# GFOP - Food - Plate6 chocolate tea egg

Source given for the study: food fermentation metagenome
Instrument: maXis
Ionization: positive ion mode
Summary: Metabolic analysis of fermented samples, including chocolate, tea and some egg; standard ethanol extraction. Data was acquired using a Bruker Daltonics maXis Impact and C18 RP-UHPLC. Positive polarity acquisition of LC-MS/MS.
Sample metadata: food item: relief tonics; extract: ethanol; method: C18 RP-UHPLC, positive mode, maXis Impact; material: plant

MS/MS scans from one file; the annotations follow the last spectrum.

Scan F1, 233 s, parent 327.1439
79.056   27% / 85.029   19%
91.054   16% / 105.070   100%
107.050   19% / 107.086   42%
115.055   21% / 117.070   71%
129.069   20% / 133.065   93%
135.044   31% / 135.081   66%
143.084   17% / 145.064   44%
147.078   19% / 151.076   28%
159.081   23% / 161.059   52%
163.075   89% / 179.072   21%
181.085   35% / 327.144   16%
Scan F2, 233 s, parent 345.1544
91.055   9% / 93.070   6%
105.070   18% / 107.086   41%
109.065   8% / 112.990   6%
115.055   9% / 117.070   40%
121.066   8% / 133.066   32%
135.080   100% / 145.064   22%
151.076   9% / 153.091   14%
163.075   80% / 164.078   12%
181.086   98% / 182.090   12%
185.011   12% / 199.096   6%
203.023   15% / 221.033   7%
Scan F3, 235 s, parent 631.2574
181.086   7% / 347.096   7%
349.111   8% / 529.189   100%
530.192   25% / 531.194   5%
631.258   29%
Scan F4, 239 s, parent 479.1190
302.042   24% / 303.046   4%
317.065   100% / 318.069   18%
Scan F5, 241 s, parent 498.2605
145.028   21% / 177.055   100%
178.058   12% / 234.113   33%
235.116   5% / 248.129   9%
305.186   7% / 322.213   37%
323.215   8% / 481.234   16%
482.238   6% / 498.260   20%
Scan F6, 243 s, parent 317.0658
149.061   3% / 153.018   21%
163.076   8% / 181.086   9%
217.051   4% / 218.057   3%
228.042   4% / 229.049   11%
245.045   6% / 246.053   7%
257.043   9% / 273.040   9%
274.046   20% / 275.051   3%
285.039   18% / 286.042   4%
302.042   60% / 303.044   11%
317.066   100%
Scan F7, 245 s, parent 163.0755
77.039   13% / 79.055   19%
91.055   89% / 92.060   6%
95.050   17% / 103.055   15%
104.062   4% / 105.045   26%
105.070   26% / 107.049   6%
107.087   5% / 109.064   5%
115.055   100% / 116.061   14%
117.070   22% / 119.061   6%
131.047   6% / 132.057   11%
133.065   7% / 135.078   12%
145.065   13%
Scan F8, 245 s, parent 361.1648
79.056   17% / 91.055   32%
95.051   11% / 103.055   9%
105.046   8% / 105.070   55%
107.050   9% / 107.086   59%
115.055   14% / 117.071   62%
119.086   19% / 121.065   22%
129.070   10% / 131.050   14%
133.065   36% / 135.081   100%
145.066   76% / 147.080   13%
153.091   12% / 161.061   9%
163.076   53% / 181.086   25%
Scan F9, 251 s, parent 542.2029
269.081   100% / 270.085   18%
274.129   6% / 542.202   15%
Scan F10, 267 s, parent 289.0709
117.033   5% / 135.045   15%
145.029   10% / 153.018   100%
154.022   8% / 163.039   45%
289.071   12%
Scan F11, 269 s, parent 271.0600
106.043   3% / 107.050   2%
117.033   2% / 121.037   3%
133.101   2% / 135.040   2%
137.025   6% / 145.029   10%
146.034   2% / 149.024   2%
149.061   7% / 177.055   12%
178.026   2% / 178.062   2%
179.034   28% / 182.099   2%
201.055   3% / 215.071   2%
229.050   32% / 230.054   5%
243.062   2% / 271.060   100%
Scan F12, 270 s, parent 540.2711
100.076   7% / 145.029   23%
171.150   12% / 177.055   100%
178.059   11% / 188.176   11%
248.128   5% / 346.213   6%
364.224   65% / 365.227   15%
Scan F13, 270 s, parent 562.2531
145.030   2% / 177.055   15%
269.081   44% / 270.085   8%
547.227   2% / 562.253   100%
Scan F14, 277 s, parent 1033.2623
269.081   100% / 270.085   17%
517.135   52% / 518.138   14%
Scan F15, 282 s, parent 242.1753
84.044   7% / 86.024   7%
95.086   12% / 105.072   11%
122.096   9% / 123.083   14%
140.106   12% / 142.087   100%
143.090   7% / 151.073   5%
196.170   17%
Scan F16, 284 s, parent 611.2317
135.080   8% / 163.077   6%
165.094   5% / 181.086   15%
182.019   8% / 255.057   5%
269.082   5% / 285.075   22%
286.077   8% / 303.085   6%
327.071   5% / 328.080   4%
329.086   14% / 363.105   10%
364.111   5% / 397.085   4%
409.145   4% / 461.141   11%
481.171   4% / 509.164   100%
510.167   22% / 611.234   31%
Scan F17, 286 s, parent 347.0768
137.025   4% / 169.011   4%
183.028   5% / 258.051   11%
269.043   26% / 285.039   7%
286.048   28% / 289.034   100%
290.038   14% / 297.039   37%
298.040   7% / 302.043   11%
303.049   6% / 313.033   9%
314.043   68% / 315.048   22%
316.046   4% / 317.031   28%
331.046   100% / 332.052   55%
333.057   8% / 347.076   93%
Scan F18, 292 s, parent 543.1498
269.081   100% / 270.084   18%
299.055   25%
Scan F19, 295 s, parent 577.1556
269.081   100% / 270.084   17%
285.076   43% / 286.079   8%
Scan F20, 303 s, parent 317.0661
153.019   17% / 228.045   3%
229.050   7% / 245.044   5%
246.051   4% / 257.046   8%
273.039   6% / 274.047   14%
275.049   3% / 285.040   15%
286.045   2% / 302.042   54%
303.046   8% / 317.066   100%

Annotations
F1 (327.1439): The ion is C16H23O7+. Confidence 0.99.
Assigned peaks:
- 327.144 C16H23O7+ precursor
- 181.085 C10H13O3+
- 163.075 C10H11O2+
- 161.059 C10H9O2+
- 159.081 C11H11O+
- 151.076 C9H11O2+
- 135.081 C9H11O+
- 135.044 C8H7O2+
- 133.065 C9H9O+
- 129.069 C10H9+
- 117.070 C9H9+
- 115.055 C9H7+
- 107.086 C8H11+
- 107.050 C7H7O+
- 105.070 C8H9+
- 91.054 C7H7+
- 85.029 C4H5O2+
F2 (345.1544): C16H25O8+; most likely C16H24O8 as [M+H]+. No structure assigned. Likely class: Prenol lipids.
Assigned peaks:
- 199.096 C10H15O4+
- 181.086 C10H13O3+
- 163.075 C10H11O2+
- 153.091 C9H13O2+
- 151.076 C9H11O2+
- 145.064 C10H9O+
- 135.080 C9H11O+
- 133.066 C9H9O+
- 121.066 C8H9O+
- 117.070 C9H9+
- 115.055 C9H7+
- 109.065 C7H9O+
- 107.086 C8H11+
- 105.070 C8H9+
- 93.070 C7H9+
- 91.055 C7H7+
Ranked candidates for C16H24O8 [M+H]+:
- CC1CCC2(O)C(C=O)=COC(OC3OC(C)C(O)C(O)C3O)C12 (45%)
- CC1OC(OC2OC=C(C=O)C3CCC(CO)C23)C(O)C(O)C1O (in silico) (8%)
- other (47%)
F3 (631.2574): C27H44NaO15+; most likely C27H44O15 as [M+Na]+. No structure assigned. Likely class: Prenol lipids.
Assigned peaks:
- 631.258 C27H44NaO15+ precursor
- 529.189 C22H34NaO13+
- 349.111 C12H22NaO10+
- 347.096 C12H20NaO10+
- 181.086 C10H13O3+
F4 (479.1190): The ion is C22H23O12+. Likely class: Flavonoids.
Assigned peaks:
- 317.065 C16H13O7+
- 302.042 C15H10O7+•
F5 (498.2605): The ion is C27H36N3O6+. Confidence 1.00.
Assigned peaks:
- 498.260 C27H36N3O6+ precursor
- 481.234 C27H33N2O6+
- 322.213 C17H28N3O3+
- 305.186 C17H25N2O3+
- 248.129 C14H18NO3+
- 234.113 C13H16NO3+
- 177.055 C10H9O3+
- 145.028 C9H5O2+
F6 (317.0658): The ion is C16H13O7+. Likely class: Flavonoids. Confidence 1.00.
Assigned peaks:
- 317.066 C16H13O7+ precursor
- 302.042 C15H10O7+•
- 285.039 C15H9O6+
- 273.040 C14H9O6+
- 246.053 C13H10O5+•
- 245.045 C13H9O5+
- 229.049 C13H9O4+
- 153.018 C7H5O4+
- 149.061 C9H9O2+
F7 (163.0755): The ion is C10H11O2+.
Assigned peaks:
- 145.065 C10H9O+
- 133.065 C9H9O+
- 132.057 C9H8O+•
- 117.070 C9H9+
- 115.055 C9H7+
- 109.064 C7H9O+
- 105.070 C8H9+
- 103.055 C8H7+
- 95.050 C6H7O+
- 91.055 C7H7+
- 79.055 C6H7+
- 77.039 C6H5+
F8 (361.1648): The ion is C20H25O6+.
Assigned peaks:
- 181.086 C10H13O3+
- 163.076 C10H11O2+
- 153.091 C9H13O2+
- 147.080 C10H11O+
- 145.066 C10H9O+
- 135.081 C9H11O+
- 133.065 C9H9O+
- 131.050 C9H7O+
- 129.070 C10H9+
- 121.065 C8H9O+
- 119.086 C9H11+
- 117.071 C9H9+
- 115.055 C9H7+
- 107.086 C8H11+
- 107.050 C7H7O+
- 105.070 C8H9+
- 91.055 C7H7+
F9 (542.2029): The ion is C28H32NO10+. Likely class: Isoflavonoids. Confidence 0.99.
Assigned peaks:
- 542.202 C28H32NO10+ precursor
- 274.129 C12H20NO6+
- 269.081 C16H13O4+
F10 (289.0709): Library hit: Eriodictyol; C15H12O6; [M+H]+; O=C1CC(c2ccc(O)c(O)c2)Oc2cc(O)cc(O)c21. The isomer O=C1c2cc(O)cc(O)c2OCC1c1ccc(O)c(O)c1 fits about as well.
Assigned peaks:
- 289.071 C15H13O6+ precursor
- 163.039 C9H7O3+
- 153.018 C7H5O4+
- 145.029 C9H5O2+
- 135.045 C8H7O2+
- 117.033 C8H5O+
F11 (271.0600): The ion is C15H11O5+. Confidence 0.97.
Assigned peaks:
- 271.060 C15H11O5+ precursor
- 229.050 C13H9O4+
- 215.071 C13H11O3+
- 201.055 C12H9O3+
- 179.034 C9H7O4+
- 149.024 C8H5O3+
- 145.029 C9H5O2+
- 117.033 C8H5O+
F12 (540.2711): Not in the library, but it fragments like Diferuloyl putrescine (COc1cc(C=CC(=O)NCCCCNC(=O)C=Cc2ccc(O)c(OC)c2)ccc1O) offset by +99.0684 = +C5H9NO. Likely C29H37N3O7, observed as [M+H]+. Probably a valine-size residue added; the site is not known. The link is tentative.
Assigned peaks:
- 364.224 C19H30N3O4+
- 248.128 C14H18NO3+
- 177.055 C10H9O3+
- 145.029 C9H5O2+
F13 (562.2531): C29H37N3NaO7+; most likely C29H37N3O7 as [M+Na]+. No structure assigned. Likely class: Cinnamic acids and derivatives. This ion alone may not settle the call. Confidence 0.93.
Assigned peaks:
- 562.253 C29H37N3NaO7+ precursor
- 269.081 C16H13O4+
- 177.055 C10H9O3+
F14 (1033.2623): The ion is C50H49O24+. Confidence 0.99.
Assigned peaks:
- 517.135 C25H25O12+
- 269.081 C16H13O4+
F15 (242.1753): The ion is C13H24NO3+. Confidence 0.94.
Assigned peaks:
- 196.170 C12H22NO+
- 142.087 C7H12NO2+
- 122.096 C8H12N+
- 95.086 C7H11+
- 86.024 C3H4NO2+
- 84.044 C4H6NO+
F16 (611.2317): C27H40NaO14+; most likely C27H40O14 as [M+Na]+. No structure assigned. Likely class: Prenol lipids.
Assigned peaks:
- 611.234 C27H40NaO14+ precursor
- 509.164 C22H30NaO12+
- 481.171 C23H29O11+
- 461.141 C21H26NaO10+
- 363.105 C16H20NaO8+
- 329.086 C12H18NaO9+
- 327.071 C14H15O9+
- 303.085 C14H16NaO6+
- 285.075 C16H13O5+
- 269.082 C16H13O4+
- 181.086 C10H13O3+
- 135.080 C9H11O+
F17 (347.0768): Neutral formula C17H14O8 ([M+H]+); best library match Axillarin, SMILES c1(OC)c(-c2ccc(O)c(O)c2)oc2cc(O)c(OC)c(O)c2c1=O.
Assigned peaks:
- 347.076 C17H15O8+ precursor
- 332.052 C16H12O8+•
- 331.046 C16H11O8+
- 314.043 C16H10O7+•
- 303.049 C15H11O7+
- 302.043 C15H10O7+•
- 297.039 C16H9O6+
- 289.034 C14H9O7+
- 286.048 C15H10O6+•
- 285.039 C15H9O6+
F18 (543.1498): The ion is C27H27O12+. Likely class: Isoflavonoids.
Assigned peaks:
- 299.055 C16H11O6+
- 269.081 C16H13O4+
F19 (577.1556): The ion is C27H29O14+. Confidence 0.91.
Assigned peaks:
- 285.076 C16H13O5+
- 269.081 C16H13O4+
F20 (317.0661): The ion is C16H13O7+. Likely class: Flavonoids.
Assigned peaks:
- 317.066 C16H13O7+ precursor
- 302.042 C15H10O7+•
- 285.040 C15H9O6+
- 274.047 C14H10O6+•
- 273.039 C14H9O6+
- 257.046 C14H9O5+
- 245.044 C13H9O5+
- 229.050 C13H9O4+
- 153.019 C7H5O4+
